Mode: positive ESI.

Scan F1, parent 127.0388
> 81.0336   36.5 [C5H5O+ (CH2O2 lost)]
> 109.0284   100.0 [C6H5O2+ (H2O lost)]
> 110.0317   3.5
> 127.0389   10.5 [C6H7O3+ (precursor)]
ID: Composition C6H7O3+; not identified further. Elutes at 96 s.

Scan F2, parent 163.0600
> 56.9652   15.0
> 57.0339   44.6 [C3H5O+]
> 59.0496   13.2 [C3H7O+]
> 61.0288   11.6 [C2H5O2+]
> 69.0338   80.0 [C4H5O+ (C2H6O4 lost)]
> 71.0494   18.5 [C4H7O+ (C2H4O4 lost)]
> 73.0286   24.7 [C3H5O2+ (C3H6O3 lost)]
> 80.9453   10.4
> 81.0336   15.9 [C5H5O+ (CH6O4 lost)]
> 83.0128   18.1 [C4H3O2+ (C2H8O3 lost)]
> 83.0491   26.8 [C5H7O+ (CH4O4 lost)]
> 84.9598   12.7
> 85.0285   57.8 [C4H5O2+ (C2H6O3 lost)]
> 87.0440   41.4 [C4H7O2+ (C2H4O3 lost)]
> 97.0284   18.4 [C5H5O2+ (CH6O3 lost)]
> 98.0600   10.0
> 98.9754   21.0
> 99.0440   68.3 [C5H7O2+ (CH2O2 + H2O lost)]
> 100.0242   38.0
> 105.0336   13.0
> 110.0123   20.4
> 115.0388   10.5 [C5H7O3+ (CH4O2 lost)]
> 116.9661   24.8
> 116.9860   16.2
> 117.0545   100.0 [C5H9O3+ (CH2O2 lost)]
> 119.0176   59.8
> 127.0392   14.3 [C6H7O3+ (2 H2O lost)]
> 128.0231   35.5
> 128.0705   20.6
> 134.0810   25.0
> 134.9962   11.1
> 139.9821   71.3
> 140.0299   11.7
> 144.0654   11.7
> 145.0495   12.4 [C6H9O4+ (H2O lost)]
> 146.0811   52.6
ID: Composition C6H11O5+; not identified further. Elutes at 83 s.

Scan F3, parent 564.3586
> 87.0442   12.0 [C4H7O2+]
> 89.0597   100.0 [C4H9O2+]
> 131.0704   3.3 [C6H11O3+]
> 133.0859   62.5
> 177.1122   17.0
> 547.3329   3.3 [C24H51O13+ (NH3 lost)]
ID: [M+NH4]+ of dodecaethylene glycol (C24H50O13); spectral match. OCCOCCOCCOCCOCCOCCOCCOCCOCCOCCOCCOCCO. Elutes at 75 s.

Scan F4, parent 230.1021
> 56.0499   4.0 [C3H6N+]
> 57.0339   4.2 [C3H5O+]
> 69.0338   6.9 [C4H5O+]
> 80.0496   1.2
> 81.0335   1.2
> 84.9598   1.1
> 86.0599   1.0
> 96.0440   1.2
> 98.0599   8.4 [C5H8NO+]
> 99.0439   5.9 [C5H7O2+]
> 104.0705   46.0 [C4H10NO2+]
> 108.0443   2.3 [C6H6NO+]
> 109.0283   4.2 [C6H5O2+]
> 126.0549   15.6 [C6H8NO2+]
> 127.0388   1.0
> 132.0654   10.9 [C5H10NO3+ (C5H6O2 lost)]
> 144.0658   2.5 [C6H10NO3+ (C4H6O2 lost)]
> 148.0866   1.0
> 161.0186   1.0
> 182.0813   2.8 [C9H12NO3+ (CH4O2 lost)]
> 184.0965   7.2 [C9H14NO3+ (CH2O2 lost)]
> 200.0914   8.1 [C9H14NO4+ (CH2O lost)]
> 202.1072   8.6 [C9H16NO4+ (CO lost)]
> 207.0242   1.3
> 212.0918   26.0 [C10H14NO4+ (H2O lost)]
> 230.1023   100.0 [C10H16NO5+ (precursor)]
ID: Composition C10H16NO5+; not identified further. Elutes at 71 s.

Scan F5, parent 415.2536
> 73.0287   3.3
> 87.0441   5.2 [C4H7O2+]
> 89.0597   100.0 [C4H9O2+]
> 133.0859   52.8
> 177.1121   11.3
ID: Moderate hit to Nonaethylene glycol, OCCOCCOCCOCCOCCOCCOCCOCCOCCO; C18H38O10 as [M+H]+. The formula is firmer than the structure. Elutes at 77 s.

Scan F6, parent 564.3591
> 80.9481   5.0
> 87.0442   11.7 [C4H7O2+]
> 89.0597   100.0 [C4H9O2+]
> 131.0704   2.0 [C6H11O3+]
> 133.0859   61.7
> 177.1122   17.2
> 547.3326   4.7 [C24H51O13+ (NH3 lost)]
ID: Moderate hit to dodecaethylene glycol, OCCOCCOCCOCCOCCOCCOCCOCCOCCOCCOCCOCCO; C24H50O13 as [M+NH4]+. The formula is firmer than the structure. Elutes at 123 s.

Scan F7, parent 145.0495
> 55.0183   4.5 [C3H3O+ (C3H6O3 lost)]
> 56.9652   4.0
> 57.0339   5.8 [C3H5O+ (C3H4O3 lost)]
> 69.0338   10.7 [C4H5O+ (C2H4O3 lost)]
> 71.0494   29.4 [C4H7O+ (C2H2O3 lost)]
> 81.0144   3.5
> 81.0336   11.8 [C5H5O+ (CH2O2 + H2O lost)]
> 84.9597   12.8
> 85.0284   14.6 [C4H5O2+ (C2H4O2 lost)]
> 85.0394   2.1
> 97.0284   18.3 [C5H5O2+ (CH4O2 lost)]
> 99.0440   100.0 [C5H7O2+ (CH2O2 lost)]
> 100.0473   2.6
> 102.9701   2.6
> 109.0283   6.9
> 110.0124   2.7
> 115.0391   2.4 [C5H7O3+ (CH2O lost)]
> 121.9661   7.5
> 122.0191   20.9
> 127.0389   33.4 [C6H7O3+ (H2O lost)]
> 145.0495   26.0 [C6H9O4+ (precursor)]
ID: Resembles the [M+H-H2O]+ spectrum of Monomethyl glutaric acid (COC(=O)CCCC(=O)O, m/z 129.0546); the precursor differs by +O. 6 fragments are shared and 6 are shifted. Ion formula C6H9O4+. The scaffold is a hypothesis. Elutes at 77 s.

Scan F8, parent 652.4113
> 73.0650   2.0 [C4H9O+]
> 87.0441   14.0 [C4H7O2+]
> 89.0597   100.0 [C4H9O2+]
> 131.0703   4.0 [C6H11O3+]
> 133.0859   55.3
> 175.0964   2.0 [C8H15O4+]
> 177.1121   13.2
> 447.3468   2.3
ID: Formula C28H58O15, ion [M+NH4]+. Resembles HO-PEG14-OH (OCCOCCOCCOCCOCCOCCOCCOCCOCCOCCOCCOCCOCCOCCO) but not peak for peak; possibly an isomer. Elutes at 70 s.

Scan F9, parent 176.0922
> 56.0501   4.0 [C3H6N+]
> 57.0340   2.1
> 59.0496   7.7 [C3H7O+]
> 69.0339   4.6 [C4H5O+]
> 73.0287   2.1
> 87.0441   100.0 [C4H7O2+ (C3H7NO2 lost)]
> 88.0474   9.7
> 89.0599   6.0 [C4H9O2+ (C3H5NO2 lost)]
> 94.8996   4.0
> 104.0706   21.4 [C4H10NO2+ (C3H4O2 lost)]
> 128.0707   6.4 [C6H10NO2+ (CH4O2 lost)]
> 135.9267   13.9
> 148.0968   47.3 [C6H14NO3+ (CO lost)]
> 149.0233   3.6
> 152.9398   4.0
> 153.9371   33.8
> 158.0817   17.4 [C7H12NO3+ (H2O lost)]
> 171.9480   5.3
> 176.0941   13.5
ID: Composition C7H14NO4+; not identified further. Elutes at 120 s.

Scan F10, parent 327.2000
> 73.0287   6.3 [C3H5O2+]
> 87.0441   4.5 [C4H7O2+]
> 89.0597   100.0 [C4H9O2+]
> 107.0702   2.2
> 133.0859   52.7
> 177.1121   10.0
> 283.1747   5.7 [C12H27O7+ (C2H4O lost)]
> 327.2009   4.5 [C14H31O8+ (precursor)]
ID: Best structure, with high confidence: heptaethylene glycol, OCCOCCOCCOCCOCCOCCOCCO (C14H30O8, [M+H]+). Elutes at 100 s.
Candidates for C14H30O8 [M+H]+, with the chance of each: 99% heptaethylene glycol, OCCOCCOCCOCCOCCOCCOCCO; 1% something else

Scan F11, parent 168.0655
> 59.0608   2.4
> 69.0339   2.9
> 81.0336   14.8 [C5H5O+ (C3H5NO2 lost)]
> 83.0492   2.8
> 84.9598   36.6
> 89.0597   12.0
> 98.0602   4.2 [C5H8NO+ (C3H2O2 lost)]
> 102.9702   7.8
> 108.0443   2.6
> 109.0285   100.0 [C6H5O2+ (C2H5NO lost)]
> 109.0761   3.3
> 110.0317   2.7
> 120.9810   4.0
> 124.0869   8.2
> 125.0823   2.4
> 125.0907   2.9
> 126.0551   12.1 [C6H8NO2+ (C2H2O lost)]
> 126.0659   2.1
> 126.1021   2.5
> 126.9717   2.6
> 127.0390   41.1 [C6H7O3+ (C2H3N lost)]
> 146.0298   2.4
> 150.0662   11.4
> 151.0967   4.7
> 168.0654   9.1 [C8H10NO3+ (precursor)]
ID: Composition C8H10NO3+; not identified further. Elutes at 125 s.

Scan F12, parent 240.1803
> 73.0286   25.5 [C3H5O2+]
> 89.0597   100.0 [C4H9O2+]
> 90.0629   8.5
> 107.0703   4.5 [C4H11O3+]
> 133.0858   39.4
> 134.0893   6.1
> 151.0964   3.9
> 177.1120   5.2
> 195.1227   29.6 [C8H19O5+ (C2H7N lost)]
> 223.1177   3.1
ID: C10H26NO5+; most likely C10H22O5 as [M+NH4]+. No structure assigned. Elutes at 77 s.
Candidates for C10H22O5 [M+NH4]+, with the chance of each: 52% 3,6,9,12-Tetraoxatetradecan-1-ol, CCOCCOCCOCCOCCO; 48% something else

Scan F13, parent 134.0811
> 56.0500   10.8 [C3H6N+ (C2H6O3 lost)]
> 56.8935   0.9
> 56.9652   6.0
> 57.0339   17.0 [C3H5O+ (C2H7NO2 lost)]
> 68.0497   1.1
> 69.0337   2.0 [C4H5O+ (CH7NO2 lost)]
> 71.0294   14.8
> 73.0285   11.6 [C3H5O2+ (C2H7NO lost)]
> 73.0650   1.7 [C4H9O+ (CH3NO2 lost)]
> 74.9311   23.1
> 76.9281   7.6
> 79.0540   1.4
> 80.0345   1.3 [CH6NO3+ (C4H6 lost)]
> 84.9596   1.5
> 86.0601   19.0 [C4H8NO+ (CH4O2 lost)]
> 87.0442   1.2
> 88.0215   1.7
> 89.0597   10.4 [C4H9O2+ (CH3NO lost)]
> 90.0007   4.4
> 90.0150   1.1
> 91.0227   7.6
> 92.9003   2.1
> 92.9489   1.3
> 97.0287   1.5
> 97.9911   1.4
> 99.0060   4.4
> 100.0062   1.6
> 104.0706   13.9 [C4H10NO2+ (CH2O lost)]
> 105.9833   1.2
> 107.0490   11.8
> 107.0853   2.3
> 109.0276   1.9
> 111.0290   1.5
> 112.0277   2.0
> 116.0705   31.6 [C5H10NO2+ (H2O lost)]
> 134.0810   100.0 [C5H12NO3+ (precursor)]
ID: Composition C5H12NO3+; not identified further. Elutes at 81 s.

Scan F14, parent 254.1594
> 59.0496   3.2
> 73.0286   4.1 [C3H5O2+]
> 80.9481   2.7
> 81.0336   2.3
> 87.0441   100.0 [C4H7O2+]
> 88.0474   2.3
> 89.0598   3.0
> 109.0282   4.9 [C6H5O2+]
> 127.0390   3.2
> 131.0702   13.1 [C6H11O3+]
> 151.0967   3.0
> 219.1227   12.4 [C10H19O5+ (H2O + NH3 lost)]
> 237.1337   3.1
ID: C10H24NO6+; most likely C10H20O6 as [M+NH4]+. No structure assigned. Elutes at 82 s.

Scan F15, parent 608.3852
> 80.9481   2.8
> 87.0443   10.6 [C4H7O2+]
> 89.0597   100.0 [C4H9O2+]
> 133.0858   52.3
> 177.1121   13.8
ID: Level 3: C26H54O14 | [M+NH4]+ | HO-PEG13-OH or isomer | OCCOCCOCCOCCOCCOCCOCCOCCOCCOCCOCCOCCOCCO. Elutes at 116 s.

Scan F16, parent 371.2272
> 73.0287   3.8
> 87.0442   4.2 [C4H7O2+]
> 89.0598   100.0 [C4H9O2+]
> 107.0704   2.0
> 133.0860   50.6
> 177.1122   10.2
> 327.2009   2.6
ID: [M+H]+ of C16H34O9: Octaethylene glycol, OCCOCCOCCOCCOCCOCCOCCOCCO, or an isomer much like it. Elutes at 87 s.
Candidates for C16H34O9 [M+H]+, with the chance of each: 46% Octaethylene glycol, OCCOCCOCCOCCOCCOCCOCCOCCO; 54% something else

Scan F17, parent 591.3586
> 73.0650   2.0
> 87.0441   12.4 [C4H7O2+]
> 89.0598   100.0 [C4H9O2+]
> 131.0701   4.0 [C6H11O3+]
> 133.0859   53.2
> 177.1121   10.6
> 447.3458   2.6
ID: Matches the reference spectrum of HO-PEG13-OH. Formula C26H54O14, ion [M+H]+, structure O(CCO)CCOCCOCCOCCOCCOCCOCCOCCOCCOCCOCCOCCO. Elutes at 70 s.

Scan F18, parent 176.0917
> 55.9347   3.7
> 56.0499   3.8
> 59.0496   8.5 [C3H7O+]
> 69.0338   3.6
> 73.0287   3.2
> 74.9311   3.6
> 76.9281   7.4
> 87.0441   100.0 [C4H7O2+ (C3H7NO2 lost)]
> 88.0476   10.4
> 89.0595   3.9
> 104.0705   23.0 [C4H10NO2+ (C3H4O2 lost)]
> 125.0025   2.0
> 128.0704   8.8 [C6H10NO2+ (CH4O2 lost)]
> 128.9507   7.1
> 134.8864   2.1
> 135.9452   4.0
> 135.9649   3.5
> 146.9611   6.1
> 148.0968   48.2 [C6H14NO3+ (CO lost)]
> 153.9370   11.7
> 153.9553   2.6
> 153.9759   3.3
> 158.0811   18.4 [C7H12NO3+ (H2O lost)]
> 176.0924   12.3 [C7H14NO4+ (precursor)]
ID: Ion formula probably C7H14NO4+. Elutes at 83 s.

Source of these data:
Mass spectrometer: Q Exactive
Study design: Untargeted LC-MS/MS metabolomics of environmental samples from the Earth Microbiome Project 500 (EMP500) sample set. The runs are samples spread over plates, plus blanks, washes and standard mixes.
Run type: blank
Method: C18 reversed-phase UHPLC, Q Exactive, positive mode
Dataset: EMP 500 Metabolomics
Repository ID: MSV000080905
